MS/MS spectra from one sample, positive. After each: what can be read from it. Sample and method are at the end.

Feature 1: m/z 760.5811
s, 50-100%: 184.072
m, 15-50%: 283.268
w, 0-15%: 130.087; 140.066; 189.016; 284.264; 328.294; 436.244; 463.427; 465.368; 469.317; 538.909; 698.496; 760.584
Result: phosphatidylcholine; PC 34:1; C42H82NO8P; [M+H]+. RT 520 s.
Annotated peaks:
- 130.087 C6H12NO2+
- 184.072 C5H15NO4P+
- 436.244 C20H39NO7P+
- 463.427 C27H60O3P+
- 465.368 C25H54O5P+
- 760.584 precursor

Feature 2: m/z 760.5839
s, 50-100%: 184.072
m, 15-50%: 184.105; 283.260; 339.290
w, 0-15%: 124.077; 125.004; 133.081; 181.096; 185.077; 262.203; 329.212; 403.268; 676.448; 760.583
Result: Level 3: PC 34:1 | C42H82NO8P | [M+H]+. RT 524 s.
Annotated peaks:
- 184.072 C5H15NO4P+
- 262.203 C13H28NO4+
- 760.583 precursor

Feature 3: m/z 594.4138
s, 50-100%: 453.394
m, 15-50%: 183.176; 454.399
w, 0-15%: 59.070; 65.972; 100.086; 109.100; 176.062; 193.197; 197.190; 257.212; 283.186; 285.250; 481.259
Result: Lipid: PE 25:0 (C30H60NO8P, [M+H]+). RT 549 s.
Annotated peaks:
- 109.100 C8H13+
- 197.190 C13H25O+
- 257.212 C15H29O3+
- 453.394 C28H53O4+ loss of C2H8NO4P

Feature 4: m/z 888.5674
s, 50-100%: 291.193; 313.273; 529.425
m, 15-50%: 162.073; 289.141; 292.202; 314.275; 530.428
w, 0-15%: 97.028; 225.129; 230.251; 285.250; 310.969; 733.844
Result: DGDG 15:4_16:0, C46H78O15, [M+NH4]+; digalactosyldiacylglycerol by its class-specific fragments. RT 568 s.
Annotated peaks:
- 97.028 C5H5O2+
- 289.141 C17H21O4+
- 291.193 C18H27O3+
- 313.273 C19H37O3+
- 529.425 C34H57O4+

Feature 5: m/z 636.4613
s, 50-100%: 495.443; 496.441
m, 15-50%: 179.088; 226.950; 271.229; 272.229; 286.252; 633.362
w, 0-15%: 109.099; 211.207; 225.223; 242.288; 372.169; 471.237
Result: [M+H]+ of PE 28:0, C33H66NO8P (rule-based lipid annotation). Sum composition; the individual chains are not resolved. RT 788 s.
Annotated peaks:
- 286.252 C20H32N+
- 495.443 C31H59O4+ loss of C2H8NO4P

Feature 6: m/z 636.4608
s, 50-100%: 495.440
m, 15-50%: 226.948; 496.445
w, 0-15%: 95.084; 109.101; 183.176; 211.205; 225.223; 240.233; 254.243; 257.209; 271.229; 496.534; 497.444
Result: Level 3: PE 28:0 | C33H66NO8P | [M+H]+. RT 789 s.
Annotated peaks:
- 95.084 C7H11+
- 109.101 C8H13+
- 211.205 C14H27O+
- 240.233 C15H30NO+
- 257.209 C15H29O3+
- 495.440 C31H59O4+ loss of C2H8NO4P

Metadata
Study organism: Homo sapiens
MS platform: maXis
Preparation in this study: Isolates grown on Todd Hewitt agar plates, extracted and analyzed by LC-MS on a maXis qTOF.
This injection: medium: Todd Hewitt agar; material: clinical isolate from cystic fibrosis patient
Study: CF Strains Todd Hewitt Agar
